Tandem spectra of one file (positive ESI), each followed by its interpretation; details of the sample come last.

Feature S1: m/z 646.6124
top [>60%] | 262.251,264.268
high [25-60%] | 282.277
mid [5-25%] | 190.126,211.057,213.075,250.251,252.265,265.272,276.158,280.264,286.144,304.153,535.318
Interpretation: ceramide; Cer 42:3;O2; C42H79NO3; [M+H]+. tR 11.1 min.
Assigned peaks: 250.251 C17H32N+; 262.251 C18H32N+; 264.268 C18H34N+; 280.264 C18H34NO+; 282.277 C18H36NO+

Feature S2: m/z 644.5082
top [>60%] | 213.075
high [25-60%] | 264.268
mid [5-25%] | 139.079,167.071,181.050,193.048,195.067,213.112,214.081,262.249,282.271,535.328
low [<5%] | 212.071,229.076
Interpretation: Lipid: HexCer 18:1;O2/12:0 (C36H69NO8, [M+H]+). tR 11.2 min.
Assigned peaks: 167.071 C9H11O3+; 181.050 C9H9O4+; 193.048 C10H9O4+; 212.071 C13H10NO2+; 213.075 C10H13O5+; 213.112 C11H17O4+; 264.268 C18H34N+

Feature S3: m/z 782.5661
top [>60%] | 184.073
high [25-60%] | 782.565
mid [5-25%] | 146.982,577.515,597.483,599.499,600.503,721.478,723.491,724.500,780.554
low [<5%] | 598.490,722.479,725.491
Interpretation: Composition C42H82NNaO8P+; not identified further. Likely class: Glycerophospholipids. tR 11.5 min.
Assigned peaks: 146.982 C2H5NaO4P+; 723.491 C39H73NaO8P+ (C3H9N lost); 782.565 C42H82NNaO8P+ (precursor)

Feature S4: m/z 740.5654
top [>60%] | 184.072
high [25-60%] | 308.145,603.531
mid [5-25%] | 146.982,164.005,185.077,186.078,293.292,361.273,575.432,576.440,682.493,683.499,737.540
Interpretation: No confident match or formula. tR 11.5 min.

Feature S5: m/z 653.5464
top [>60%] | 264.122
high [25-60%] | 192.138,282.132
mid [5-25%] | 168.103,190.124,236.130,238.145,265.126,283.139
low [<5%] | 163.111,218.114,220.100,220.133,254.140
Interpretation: Unknown. tR 11.6 min.

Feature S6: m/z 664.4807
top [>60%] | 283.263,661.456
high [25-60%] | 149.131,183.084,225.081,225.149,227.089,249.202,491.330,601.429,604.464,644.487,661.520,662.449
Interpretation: Unknown. tR 11.6 min.

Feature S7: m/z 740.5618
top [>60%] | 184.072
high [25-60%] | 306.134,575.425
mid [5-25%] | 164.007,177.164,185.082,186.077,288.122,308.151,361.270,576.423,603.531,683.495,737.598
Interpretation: ether phosphatidylcholine; PC O-34:4; C42H78NO7P; [M+H]+. tR 11.7 min.
Assigned peaks: 177.164 C13H21+; 185.082 C9H13O4+; 361.270 C23H37O3+; 603.531 C39H71O4+ (C3H8NO3P lost); 683.495 C39H72O7P+ (C3H7N lost)

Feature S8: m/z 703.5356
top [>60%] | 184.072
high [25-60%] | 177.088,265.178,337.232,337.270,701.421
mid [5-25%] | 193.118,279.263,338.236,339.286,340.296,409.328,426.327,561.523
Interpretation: Unassigned. tR 11.8 min.

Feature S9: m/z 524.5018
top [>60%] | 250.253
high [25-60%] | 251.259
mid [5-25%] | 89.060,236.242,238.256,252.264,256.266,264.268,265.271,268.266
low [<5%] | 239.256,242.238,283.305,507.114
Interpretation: C33H66NO3+; most likely C33H65NO3 as [M+H]+. No structure assigned. Likely class: Sphingolipids. tR 11.9 min.
Assigned peaks: 250.253 C17H32N+; 264.268 C18H34N+

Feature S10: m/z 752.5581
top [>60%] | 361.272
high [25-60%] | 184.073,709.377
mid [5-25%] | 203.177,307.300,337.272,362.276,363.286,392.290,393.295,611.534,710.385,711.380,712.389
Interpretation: Composition C43H79NO7P+; not identified further. tR 11.9 min.
Assigned peaks: 203.177 C15H23+; 307.300 C21H39O+; 337.272 C21H37O3+; 361.272 C23H37O3+; 363.286 C23H39O3+; 392.290 C20H43NO4P+

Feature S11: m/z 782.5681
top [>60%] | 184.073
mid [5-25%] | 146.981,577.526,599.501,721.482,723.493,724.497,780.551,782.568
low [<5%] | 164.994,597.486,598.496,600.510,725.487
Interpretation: Composition C42H82NNaO8P+; not identified further. tR 12.0 min.
Assigned peaks: 146.981 C2H5NaO4P+; 723.493 C39H73NaO8P+ (C3H9N lost); 782.568 C42H82NNaO8P+ (precursor)

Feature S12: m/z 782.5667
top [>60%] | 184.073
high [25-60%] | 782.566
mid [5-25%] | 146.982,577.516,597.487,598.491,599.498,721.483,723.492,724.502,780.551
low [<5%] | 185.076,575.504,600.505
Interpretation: Composition C42H82NNaO8P+; not identified further. Likely class: Glycerophospholipids. tR 12.0 min.
Assigned peaks: 146.982 C2H5NaO4P+; 723.492 C39H73NaO8P+ (C3H9N lost); 782.566 C42H82NNaO8P+ (precursor)

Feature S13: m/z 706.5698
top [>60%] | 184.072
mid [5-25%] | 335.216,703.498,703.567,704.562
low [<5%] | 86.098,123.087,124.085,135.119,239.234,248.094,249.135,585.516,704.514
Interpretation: ether phosphatidylcholine; PC O-31:0; C39H80NO7P; [M+H]+. Sum composition; the individual chains are not resolved. tR 12.3 min.

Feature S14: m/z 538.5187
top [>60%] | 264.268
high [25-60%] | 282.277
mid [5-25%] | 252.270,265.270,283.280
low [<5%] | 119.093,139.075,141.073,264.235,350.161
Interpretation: Fragments are those of a ceramide. Mass fits Cer 18:1;O2/16:0, C34H67NO3, as [M+H]+. Double-bond positions are not determined. tR 12.5 min.
Assigned peaks: 252.270 C17H34N+; 264.268 C18H34N+; 282.277 C18H36NO+

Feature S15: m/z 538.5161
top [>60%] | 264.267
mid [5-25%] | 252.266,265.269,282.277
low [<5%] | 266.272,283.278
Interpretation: ceramide; Cer 18:1;O2/16:0; C34H67NO3; [M+H]+. Double-bond positions are not determined. tR 12.5 min.
Assigned peaks: 252.266 C17H34N+; 264.267 C18H34N+; 282.277 C18H36NO+

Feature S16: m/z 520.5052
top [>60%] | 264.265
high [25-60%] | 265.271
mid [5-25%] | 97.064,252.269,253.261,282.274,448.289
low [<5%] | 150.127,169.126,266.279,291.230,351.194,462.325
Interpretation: [M+H-H2O]+ of Cer 18:1;O2/16:0, C34H67NO3 (rule-based lipid annotation). Double-bond positions are not determined. tR 12.5 min.
Assigned peaks: 97.064 C6H9O+; 150.127 C10H16N+; 252.269 C17H34N+

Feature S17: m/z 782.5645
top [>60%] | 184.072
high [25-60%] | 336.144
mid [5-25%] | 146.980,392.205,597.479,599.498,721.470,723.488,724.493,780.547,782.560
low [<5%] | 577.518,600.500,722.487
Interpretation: Composition C42H82NNaO8P+; not identified further. Likely class: Glycerophospholipids. tR 12.5 min.
Assigned peaks: 146.980 C2H5NaO4P+; 723.488 C39H73NaO8P+ (C3H9N lost); 782.560 C42H82NNaO8P+ (precursor)

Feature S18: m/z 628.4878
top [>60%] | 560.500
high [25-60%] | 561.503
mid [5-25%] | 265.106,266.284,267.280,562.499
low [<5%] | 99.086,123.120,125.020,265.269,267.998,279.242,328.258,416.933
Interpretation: No annotation. tR 12.5 min.

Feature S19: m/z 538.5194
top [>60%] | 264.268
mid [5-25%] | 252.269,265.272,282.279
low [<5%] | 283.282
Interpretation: Fragments are those of a ceramide. Mass fits Cer 18:1;O2/16:0, C34H67NO3, as [M+H]+. tR 12.6 min.
Assigned peaks: 252.269 C17H34N+; 264.268 C18H34N+; 282.279 C18H36NO+

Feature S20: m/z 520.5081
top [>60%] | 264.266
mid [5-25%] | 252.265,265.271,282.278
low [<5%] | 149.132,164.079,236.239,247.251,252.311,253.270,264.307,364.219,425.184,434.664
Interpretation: Cer 18:1;O2/16:0, C34H67NO3, [M+H-H2O]+; ceramide by its class-specific fragments. tR 12.6 min.
Assigned peaks: 264.266 C18H34N+; 282.278 C18H36NO+

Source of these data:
Sample origin: Homo sapiens
Mass spectrometer: maXis
Sample: clinical group: cystic fibrosis; method: Bruker maXis Impact II, C18 reversed-phase LC-MS/MS; extract: ethyl acetate and methanol; material: sputum
Dataset: Longitudinal CF Sputum Samples
Tags: Cystic Fibrosis
Repository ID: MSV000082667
